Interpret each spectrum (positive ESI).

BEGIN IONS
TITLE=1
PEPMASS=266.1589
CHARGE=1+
107.085 13 C8H11+ loss of C3H13NO6
121.101 65 C9H13+ loss of C2H11NO6
131.085 19 C10H11+ loss of CH13NO6
139.111 24 C9H15O+ loss of C2H9NO5
149.096 44 C10H13O+ loss of CH11NO5
159.080 9
167.106 100 C10H15O2+ loss of CH9NO4
177.091 22 C11H13O2+ loss of H11NO4
185.117 52 C10H17O3+ loss of CH7NO3
195.101 30 C11H15O3+ loss of H9NO3
213.112 21 C11H17O4+ loss of 2 H2O + NH3
249.090 69
249.112 14
250.093 11
END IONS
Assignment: C11H24NO6+; most likely C11H20O6 as [M+NH4]+. No structure assigned. Retention time: 456 s.
Candidates for C11H20O6 [M+NH4]+, with the chance of each: 23% 2,3-dihydroxyundecanedioic acid, O=C(O)CCCCCCCC(O)C(O)C(=O)O; 77% none of these

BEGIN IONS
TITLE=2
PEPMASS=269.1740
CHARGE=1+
81.070 100 C6H9+ loss of C9H16O4
93.070 27 C7H9+ loss of C8H16O4
95.086 31 C7H11+ loss of C8H14O4
105.070 21 C8H9+ loss of C7H16O4
107.086 54 C8H11+ loss of C7H14O4
109.101 32 C8H13+ loss of C7H12O4
119.086 27 C9H11+ loss of C6H14O4
121.101 26 C9H13+ loss of C6H12O4
123.081 21 C8H11O+ loss of C7H14O3
133.101 31 C10H13+ loss of C5H12O4
135.117 60 C10H15+ loss of C5H10O4
145.101 47 C11H13+ loss of C4H12O4
163.112 20 C11H15O+ loss of C4H10O3
187.149 19 C14H19+ loss of CH6O4
END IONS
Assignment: C15H25O4+; most likely C15H24O4 as [M+H]+. No structure assigned. Retention time: 467 s.

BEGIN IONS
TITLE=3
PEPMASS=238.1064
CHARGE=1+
59.050 18 C3H7O+ loss of C9H9NO3
85.065 13 C5H9O+ loss of C7H7NO3
91.055 24 C7H7+ loss of C5H9NO4
95.086 10 C7H11+ loss of C5H5NO4
105.034 41 C7H5O+ loss of C5H11NO3
105.070 12 C8H9+ loss of C4H7NO4
107.086 7 C8H11+ loss of C4H5NO4
117.070 100 C9H9+ loss of C3H7NO4
134.096 8 C9H12N+ loss of C3H4O4
161.132 7
163.075 38 C10H11O2+ loss of C2H5NO2
175.075 32 C11H11O2+ loss of CH5NO2
178.086 43 C10H12NO2+ loss of C2H4O2
220.096 41 C12H14NO3+ loss of H2O
END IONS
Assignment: The ion is C12H16NO4+. Retention time: 464 s.

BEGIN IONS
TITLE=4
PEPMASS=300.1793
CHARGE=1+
114.091 51
135.080 45 C9H11O+ loss of C6H15NO4
144.081 60
165.091 22 C10H13O2+ loss of C5H13NO3
175.076 28
187.110 48
201.126 26 C14H17O+ loss of CH9NO4
203.106 53 C13H15O2+ loss of C2H11NO3
211.111 20 C15H15O+ loss of H11NO4
217.122 22 C14H17O2+ loss of CH9NO3
229.122 50 C15H17O2+ loss of H9NO3
247.132 93 C15H19O3+ loss of 2 H2O + NH3
265.143 100 C15H21O4+ loss of H2O + NH3
300.178 67 C15H26NO5+ precursor
END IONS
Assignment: The ion is C15H26NO5+. Retention time: 443 s.

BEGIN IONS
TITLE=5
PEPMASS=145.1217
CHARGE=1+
57.070 5 C4H9+ loss of C4H8O2
67.055 24 C5H7+ loss of C3H10O2
69.071 8 C5H9+ loss of C3H8O2
72.081 6
81.070 11 C6H9+ loss of C2H8O2
100.112 17
103.956 15
104.009 6
109.101 100 C8H13+ loss of 2 H2O
110.105 6
117.070 22
121.966 12
122.019 20
127.112 5 C8H15O+ loss of H2O
END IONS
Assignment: C8H17O2+; most likely C8H16O2 as [M+H]+. No structure assigned. Retention time: 450 s.

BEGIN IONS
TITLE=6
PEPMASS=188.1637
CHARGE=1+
67.055 10 C5H7+ loss of C5H15NO2
81.070 11 C6H9+ loss of C4H13NO2
93.070 72 C7H9+ loss of C3H13NO2
95.086 89 C7H11+ loss of C3H11NO2
100.040 5
107.086 83 C8H11+ loss of C2H11NO2
109.102 11 C8H13+ loss of C2H9NO2
111.081 9 C7H11O+ loss of C3H11NO
123.117 9 C9H15+ loss of CH7NO2
125.096 14 C8H13O+ loss of C2H9NO
135.116 100 C10H15+ loss of 2 H2O + NH3
136.120 9
153.090 20
170.117 18
END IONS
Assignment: C10H22NO2+; most likely C10H18O2 as [M+NH4]+. No structure assigned. Retention time: 462 s.
Candidates for C10H18O2 [M+NH4]+, with the chance of each: 11% 2-exo-hydroxy-1,8-cineole, CC1(C)OC2(C)CCC1CC2O; 11% Sobrerol, CC1=CCC(C(C)(C)O)CC1O; 78% none of these

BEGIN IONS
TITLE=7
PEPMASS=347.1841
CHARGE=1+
107.086 7 C8H11+
191.106 9 C12H15O2+ loss of C8H12O3
203.106 19 C13H15O2+ loss of C7H12O3
219.101 23 C13H15O3+ loss of C7H12O2
225.127 29 C16H17O+ loss of C4H10O4
241.157 7
265.106 14 C14H17O5+ loss of C6H10
265.161 8
275.201 8 C18H27O2+ loss of C2O3
283.168 100 C19H23O2+ loss of CH2O2 + H2O
284.171 14
311.163 9 C20H23O3+ loss of 2 H2O
329.173 40 C20H25O4+ loss of H2O
347.182 7 C20H27O5+ precursor
END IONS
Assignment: The ion is C20H27O5+. Retention time: 474 s.

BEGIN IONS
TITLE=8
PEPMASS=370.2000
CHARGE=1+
58.066 32 C3H8N+
70.066 5 C4H8N+
73.047 4
120.081 25 C8H10N+
129.102 4
177.102 5
294.124 100 C19H18O3+•
294.157 5
295.128 15
310.118 47
311.122 4
325.141 44
326.144 4
370.199 5 C22H28NO4+ precursor
END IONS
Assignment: The ion is C22H28NO4+. Class: 6,6a-secoaporphines. Retention time: 447 s.
Candidates, with the chance of each: 7% COc1cc2ccc3c(CCN(C)C)cc(OC)c(OC)c3c2cc1OC as [M+H]+; 6% N-Methylglaucine, COc1cc2c(cc1OC)-c1c(OC)c(OC)cc3c1C(C2)[N+](C)(C)CC3 as [M]+; 4% O,O'-Dimethylmagnoflorine, COc1ccc2c(c1OC)-c1c(OC)c(OC)cc3c1C(C2)[N+](C)(C)CC3 as [M]+; 83% none of these

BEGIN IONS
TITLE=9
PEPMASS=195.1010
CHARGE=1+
89.060 100
91.055 21 C7H7+ loss of C4H8O3
111.044 21 C6H7O2+ loss of C5H8O
117.070 50 C9H9+ loss of C2H6O3
121.101 19 C9H13+ loss of C2H2O3
131.085 43 C10H11+ loss of CH2O2 + H2O
133.086 29
135.081 30 C9H11O+ loss of C2H4O2
149.096 37 C10H13O+ loss of CH2O2
159.079 32 C11H11O+ loss of 2 H2O
163.038 28
177.054 31
177.090 80 C11H13O2+ loss of H2O
195.102 20 C11H15O3+ precursor
END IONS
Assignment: The ion is C11H15O3+. May be an in-source fragment. Retention time: 451 s.

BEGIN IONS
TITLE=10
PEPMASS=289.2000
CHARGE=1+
81.070 29 C6H9+
107.086 42 C8H11+ loss of C7H18O5
109.101 66 C8H13+ loss of C7H16O5
119.086 100 C9H11+ loss of C6H18O5
135.080 33 C9H11O+ loss of C6H18O4
135.117 39 C10H15+ loss of C5H14O5
147.117 49 C11H15+ loss of C4H14O5
151.112 36 C10H15O+ loss of C5H14O4
153.127 41 C10H17O+ loss of C5H12O4
161.059 33
189.164 29 C14H21+ loss of CH8O5
217.158 37 C15H21O+ loss of H8O4
235.169 60 C15H23O2+ loss of 3 H2O
253.180 38 C15H25O3+ loss of 2 H2O
END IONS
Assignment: C15H29O5+; most likely C15H28O5 as [M+H]+. No structure assigned. Retention time: 469 s.

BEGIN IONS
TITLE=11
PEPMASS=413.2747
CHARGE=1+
70.066 100 C4H8N+
72.081 6 C4H10N+
84.081 10 C5H10N+
86.097 65 C5H12N+
116.070 9 C5H10NO2+
120.080 10 C8H10N+
136.075 8 C8H10NO+
157.133 27 C8H17N2O+
169.051 6 C9H5N4+
184.074 7
185.128 10 C9H17N2O2+
229.154 100 C11H21N2O3+ loss of C9H16N2O2
301.141 7
317.201 6
END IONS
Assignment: C20H37N4O5+; most likely C20H36N4O5 as [M+H]+. No structure assigned. Class: Polypeptides. Retention time: 431 s.

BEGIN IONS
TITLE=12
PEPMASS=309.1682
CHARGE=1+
59.050 43 C3H7O+
81.070 17 C6H9+
95.086 16 C7H11+
107.086 16 C8H11+
109.101 22 C8H13+
177.128 16 C12H17O+ loss of C5H8O4
199.148 18 C15H19+ loss of C2H6O5
217.159 24 C15H21O+ loss of C2H4O4
227.143 77 C16H19O+ loss of CH6O4
235.168 62 C15H23O2+ loss of C2H2O3
245.153 100 C16H21O2+ loss of CH2O2 + H2O
263.164 51 C16H23O3+ loss of CH2O2
291.158 39 C17H23O4+ loss of H2O
309.167 25 C17H25O5+ precursor
END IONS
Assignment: C17H25O5+; most likely C17H24O5 as [M+H]+. No structure assigned. Retention time: 473 s.

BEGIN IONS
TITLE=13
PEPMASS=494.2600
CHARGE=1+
86.097 16 C5H12N+
87.056 9 C3H7N2O+
120.081 12 C8H10N+
166.086 9 C9H12NO2+
175.086 9 C10H11N2O+
187.144 100 C9H19N2O2+
200.070 15 C12H10NO2+
215.139 10 C10H19N2O3+
221.092 18 C11H13N2O3+
234.124 9 C12H16N3O2+
245.091 9
246.075 29 C13H12NO4+
263.102 21 C13H15N2O4+
280.130 7
END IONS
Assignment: C23H36N5O7+; most likely C23H35N5O7 as [M+H]+. No structure assigned. Class: Polypeptides. Retention time: 432 s.
Candidates for C23H35N5O7 [M+H]+, with the chance of each: 5% CC(C)CC(NC(=O)C(N)C(C)O)C(=O)NC(CC(N)=O)C(=O)NC(Cc1ccccc1)C(=O)O (in silico); 5% CCC(C)C(NC(=O)C(N)C(C)O)C(=O)NC(CC(N)=O)C(=O)NC(Cc1ccccc1)C(=O)O (in silico); 90% none of these

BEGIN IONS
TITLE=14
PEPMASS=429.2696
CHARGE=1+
70.066 92 C4H8N+
72.081 13 C4H10N+
84.081 7 C5H10N+
86.097 43 C5H12N+
120.081 40 C8H10N+
129.102 8 C6H13N2O+
149.023 9 C8H5O3+
173.128 29 C8H17N2O2+
192.102 8 C11H14NO2+
219.151 8
229.154 100 C11H21N2O3+
237.124 8 C12H17N2O3+ loss of C8H20N2O3
249.727 7
385.106 8
END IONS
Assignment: C20H37N4O6+; most likely C20H36N4O6 as [M+H]+. No structure assigned. Retention time: 430 s.

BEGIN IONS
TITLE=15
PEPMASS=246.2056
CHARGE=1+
67.055 14 C5H7+ loss of C8H21NO3
71.086 13 C5H11+ loss of C8H17NO3
81.070 11 C6H9+ loss of C7H19NO3
88.112 95
95.086 100 C7H11+ loss of C6H17NO3
97.101 16 C7H13+ loss of C6H15NO3
109.101 18 C8H13+ loss of C5H15NO3
113.096 70 C7H13O+ loss of C6H15NO2
133.101 13 C10H13+ loss of C3H15NO3
141.091 32
147.116 12 C11H15+ loss of C2H13NO3
193.122 12
210.185 71 C13H24NO+ loss of 2 H2O
228.195 34 C13H26NO2+ loss of H2O
END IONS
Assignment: The ion is C13H28NO3+. Retention time: 474 s.

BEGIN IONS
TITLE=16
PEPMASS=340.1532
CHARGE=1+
114.091 4 C6H12NO+
130.050 4 C5H8NO3+
235.076 7 C16H11O2+ loss of C4H11NO2
278.092 100 C18H14O3+•
279.097 8
284.070 5
286.067 6
294.087 80 C18H14O4+•
295.089 6
301.990 5
309.111 81 C19H17O4+ loss of CH5N
310.114 9
311.277 4
322.246 5
END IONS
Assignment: The ion is C20H22NO4+. Class: Aporphines. Retention time: 456 s.

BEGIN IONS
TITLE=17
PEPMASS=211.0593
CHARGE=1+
95.086 4 C7H11+ loss of C3O5
105.034 8 C7H5O+ loss of C3H6O4
109.101 4
131.086 4
133.101 4
147.117 5
149.059 16 C9H9O2+ loss of CH2O3
151.112 4
165.054 67 C9H9O3+ loss of CH2O2
166.058 4
177.090 13
193.049 100 C10H9O4+ loss of H2O
193.086 4
194.052 8
END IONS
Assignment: C10H11O5+; most likely C10H10O5 as [M+H]+. No structure assigned. Retention time: 473 s.

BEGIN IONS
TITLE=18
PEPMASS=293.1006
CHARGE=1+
95.086 6 C7H11+ loss of C8H6O6
109.101 8 C8H13+ loss of C7H4O6
115.039 16 C5H7O3+ loss of C10H10O3
119.085 3
129.018 14 C5H5O4+ loss of C10H12O2
133.049 6 C5H9O4+ loss of C10H8O2
155.106 9
157.049 100 C7H9O4+ loss of C8H8O2
207.065 15 C11H11O4+ loss of C4H6O2
233.080 65 C13H13O4+ loss of C2H4O2
234.083 4
235.060 7 C12H11O5+ loss of C3H6O
275.092 7 C15H15O5+ loss of H2O
293.099 3 C15H17O6+ precursor
END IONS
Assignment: C15H17O6+; most likely C15H16O6 as [M+H]+. No structure assigned. Retention time: 459 s.

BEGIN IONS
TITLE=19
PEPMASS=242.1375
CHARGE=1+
95.086 5 C7H11+ loss of C5H9NO4
117.070 14 C9H9+ loss of C3H11NO4
119.049 14 C8H7O+ loss of C4H13NO3
119.085 15 C9H11+ loss of C3H9NO4
143.085 4 C11H11+ loss of CH9NO4
145.101 22 C11H13+ loss of CH7NO4
147.080 100 C10H11O+ loss of C2H9NO3
161.096 9 C11H13O+ loss of CH7NO3
165.091 12 C10H13O2+ loss of C2H7NO2
171.080 30 C12H11O+ loss of H9NO3
179.106 3 C11H15O2+ loss of CH5NO2
189.090 55 C12H13O2+ loss of 2 H2O + NH3
190.094 5
207.101 45 C12H15O3+ loss of H2O + NH3
END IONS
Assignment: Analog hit: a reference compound | C=C1C(=O)OC2C1CCC(C)C1(CCC(=O)O1)C2(C)O | [M+NH4]+ | delta -56.0262 | -C3H4O. Likely C12H16O4, observed as [M+NH4]+. Treat the relationship as a lead only. Retention time: 449 s.

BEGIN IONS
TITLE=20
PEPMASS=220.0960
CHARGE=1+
81.070 5 C6H9+ loss of C6H5NO3
91.054 25 C7H7+ loss of C5H7NO3
93.070 4 C7H9+ loss of C5H5NO3
95.086 4 C7H11+ loss of C5H3NO3
107.086 4
117.070 100 C9H9+ loss of C3H5NO3
118.073 5
121.101 16 C9H13+ loss of C3HNO3
134.096 9 C9H12N+ loss of C3H2O3
137.096 8 C9H13O+ loss of C3HNO2
165.091 11 C10H13O2+ loss of C2HNO
167.107 8
185.117 10
220.096 52 C12H14NO3+ precursor
END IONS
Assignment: The ion is C12H14NO3+. Retention time: 451 s.

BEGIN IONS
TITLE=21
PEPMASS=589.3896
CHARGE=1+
86.097 100 C5H12N+
143.081 7 C6H11N2O2+
156.174 9 C10H22N+
161.092 7 C6H13N2O3+
171.076 12 C7H11N2O3+
174.185 10 C10H24NO+
184.169 13 C11H22NO+
189.087 7 C7H13N2O4+
254.174 26 C14H24NO3+
270.217 32 C14H28N3O2+
271.200 67
284.159 16 C13H22N3O4+
288.228 7 C14H30N3O3+
384.286 7 C20H38N3O4+
END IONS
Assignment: C27H53N6O8+; most likely C27H52N6O8 as [M+H]+. No structure assigned. Retention time: 462 s.

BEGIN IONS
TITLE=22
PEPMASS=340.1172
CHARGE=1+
95.086 6 C7H11+
109.065 5 C7H9O+
114.091 7
120.081 5 C8H10N+
175.075 4 C11H11O2+ loss of C8H7NO3
229.123 4
235.076 17 C16H11O2+ loss of C3H7NO3
263.093 100 C17H13NO2+•
263.118 5
264.098 9
265.086 21 C17H13O3+ loss of C2H5NO2
322.106 62 C19H16NO4+ loss of H2O
322.251 5
323.109 4
END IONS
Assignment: C19H18NO5+; most likely C19H17NO5 as [M+H]+. No structure assigned. Retention time: 465 s.
Candidates for C19H17NO5 [M+H]+, with the chance of each: 11% COC(=O)N1CCc2cc3c(c4c2C1C(O)c1ccccc1-4)OCO3 (in silico); 3% COc1ccc2c(c1)C(O)C1c3c(cc4c(c3-2)OCO4)CCN1C=O (in silico); 86% none of these

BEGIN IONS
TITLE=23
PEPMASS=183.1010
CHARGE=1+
69.034 4 C4H5O+ loss of C6H10O2
81.070 4
95.086 6 C7H11+ loss of C3H4O3
98.984 14
105.034 7 C7H5O+ loss of C3H10O2
109.101 18 C8H13+ loss of C2H2O3
113.964 50
131.974 5
137.096 70 C9H13O+ loss of CH2O2
138.099 5
141.958 14
165.091 100 C10H13O2+ loss of H2O
166.094 7
183.101 8 C10H15O3+ precursor
END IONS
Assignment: C10H15O3+; most likely C10H14O3 as [M+H]+. No structure assigned. Retention time: 474 s.

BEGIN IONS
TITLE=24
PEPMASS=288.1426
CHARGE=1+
69.070 4 C5H9+
91.055 2
95.049 3
107.049 6 C7H7O+ loss of C6H15NO5
111.117 2
119.085 21 C9H11+ loss of C4H11NO6
135.080 7 C9H11O+ loss of C4H11NO5
137.059 100 C8H9O2+ loss of C5H13NO4
138.062 4
175.075 4 C11H11O2+ loss of C2H11NO4
179.070 24 C10H11O3+ loss of C3H11NO3
235.096 3
253.107 5 C13H17O5+ loss of H2O + NH3
END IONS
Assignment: C13H22NO6+; most likely C13H18O6 as [M+NH4]+. No structure assigned. Retention time: 443 s.

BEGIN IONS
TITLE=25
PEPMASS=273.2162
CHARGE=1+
69.070 3
86.097 100 C5H12N+ loss of C9H17NO3
87.100 3
95.086 2
105.070 3
119.086 2
149.096 2
160.133 54 C8H18NO2+ loss of C6H11NO
161.137 5
165.091 2
199.180 2
273.218 2 C14H29N2O3+ precursor
END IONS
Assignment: C14H29N2O3+; most likely C14H28N2O3 as [M+H]+. No structure assigned. Class: Carboxylic acids and derivatives. Retention time: 451 s.

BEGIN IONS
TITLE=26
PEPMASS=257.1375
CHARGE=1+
81.070 42 C6H9+ loss of C7H12O5
95.086 54 C7H11+ loss of C6H10O5
119.085 89 C9H11+ loss of C4H10O5
133.065 57 C9H9O+ loss of C4H12O4
133.101 47 C10H13+ loss of C3H8O5
137.059 75 C8H9O2+ loss of C5H12O3
137.096 40 C9H13O+ loss of C4H8O4
157.101 40 C12H13+ loss of CH8O5
163.075 38 C10H11O2+ loss of C3H10O3
165.090 48 C10H13O2+ loss of C3H8O3
175.111 100 C12H15O+ loss of CH6O4
203.106 65 C13H15O2+ loss of 3 H2O
221.117 62 C13H17O3+ loss of 2 H2O
257.135 40
END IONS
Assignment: C13H21O5+; most likely C13H20O5 as [M+H]+. No structure assigned. Retention time: 470 s.

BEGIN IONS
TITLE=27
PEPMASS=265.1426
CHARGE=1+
95.086 27 C7H11+ loss of C8H10O4
105.070 28 C8H9+ loss of C7H12O4
111.044 25 C6H7O2+ loss of C9H14O2
119.086 65 C9H11+ loss of C6H10O4
135.080 36 C9H11O+ loss of C6H10O3
145.100 25 C11H13+ loss of C4H8O4
147.117 31 C11H15+ loss of C4H6O4
161.096 32 C11H13O+ loss of C4H8O3
165.091 60 C10H13O2+ loss of C5H8O2
175.075 100 C11H11O2+ loss of C4H10O2
175.110 29
177.091 59 C11H13O2+ loss of C4H8O2
187.112 28 C13H15O+ loss of C2H6O3
201.128 58 C14H17O+ loss of CH2O2 + H2O
END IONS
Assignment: The ion is C15H21O4+. Retention time: 443 s.

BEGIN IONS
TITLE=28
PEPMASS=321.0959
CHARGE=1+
93.034 12 C6H5O+
175.038 26 C10H7O3+ loss of C6H10O4
189.054 12 C11H9O3+ loss of C5H8O4
193.049 79 C10H9O4+ loss of C6H8O3
219.028 27 C11H7O5+ loss of C5H10O2
231.065 10 C13H11O4+ loss of C3H6O3
243.065 15 C14H11O4+ loss of C2H6O3
257.079 18
259.059 100 C14H11O5+ loss of C2H6O2
277.070 51 C14H13O6+ loss of C2H4O
285.075 96 C16H13O5+ loss of 2 H2O
286.078 12
303.085 58 C16H15O6+ loss of H2O
321.095 67 C16H17O7+ precursor
END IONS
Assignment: C16H17O7+; most likely C16H16O7 as [M+H]+. No structure assigned. Retention time: 467 s.

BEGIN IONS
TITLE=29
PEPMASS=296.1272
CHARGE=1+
133.065 2
149.023 20 C8H5O3+ loss of C10H13N
157.049 9
158.053 6
197.117 3
219.079 3
235.075 6 C16H11O2+ loss of C2H7NO
236.082 9
249.090 100 C17H13O2+ loss of CH5NO
250.094 13
279.101 17 C18H15O3+ loss of NH3
280.105 2
296.127 6 C18H18NO3+ precursor
END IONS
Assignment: Ion formula probably C18H18NO3+. Retention time: 461 s.

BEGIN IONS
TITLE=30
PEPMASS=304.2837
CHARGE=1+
69.070 49 C5H9+
81.070 2
83.086 2
88.076 5
106.086 14
111.117 57 C8H15+ loss of C9H23NO3
112.120 2
113.060 2
149.096 2
199.169 2
250.109 2
251.128 2
286.274 10 C17H36NO2+ loss of H2O
304.283 100 C17H38NO3+ precursor
END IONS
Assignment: The ion is C17H38NO3+. Retention time: 454 s.

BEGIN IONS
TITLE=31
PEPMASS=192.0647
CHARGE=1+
59.050 25
81.070 3
101.060 3
105.069 2
109.101 2
119.049 15 C8H7O+ loss of C2H3NO2
121.065 2
133.101 6
138.136 3
146.060 100 C9H8NO+ loss of CH2O2
147.044 2
147.063 3
174.055 7 C10H8NO2+ loss of H2O
192.065 2 C10H10NO3+ precursor
END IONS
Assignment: The ion is C10H10NO3+. Class: Indoles and derivatives. Retention time: 453 s.

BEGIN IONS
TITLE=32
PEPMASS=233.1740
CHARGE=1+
67.055 16 C5H7+ loss of C7H18O4
79.055 18 C6H7+ loss of C6H18O4
81.070 100 C6H9+ loss of C6H16O4
93.070 23 C7H9+ loss of C5H16O4
95.086 27 C7H11+ loss of C5H14O4
99.081 18 C6H11O+ loss of C6H14O3
101.060 33 C5H9O2+ loss of C7H16O2
107.086 17 C8H11+ loss of C4H14O4
125.096 19 C8H13O+ loss of C4H12O3
133.101 27 C10H13+ loss of C2H12O4
135.117 35 C10H15+ loss of C2H10O4
153.090 19 C9H13O2+ loss of C3H12O2
173.080 27
217.106 40
END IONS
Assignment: C12H25O4+; most likely C12H24O4 as [M+H]+. No structure assigned. Retention time: 459 s.

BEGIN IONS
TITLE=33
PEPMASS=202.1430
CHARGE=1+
79.055 3
81.070 7 C6H9+ loss of C4H11NO3
93.070 13 C7H9+ loss of C3H11NO3
95.086 9 C7H11+ loss of C3H9NO3
107.086 8 C8H11+ loss of C2H9NO3
121.101 69 C9H13+ loss of CH7NO3
133.049 4
137.095 4
139.111 33 C9H15O+ loss of CH5NO2
149.096 9 C10H13O+ loss of 2 H2O + NH3
149.132 3
167.106 33 C10H15O2+ loss of H2O + NH3
185.117 100 C10H17O3+ loss of NH3
186.120 7
END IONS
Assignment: C10H20NO3+; most likely C10H16O3 as [M+NH4]+. No structure assigned. Retention time: 450 s.

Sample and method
Organisms in the study include: Bacteria, Fungi
Instrument: Q Exactive Plus
Sample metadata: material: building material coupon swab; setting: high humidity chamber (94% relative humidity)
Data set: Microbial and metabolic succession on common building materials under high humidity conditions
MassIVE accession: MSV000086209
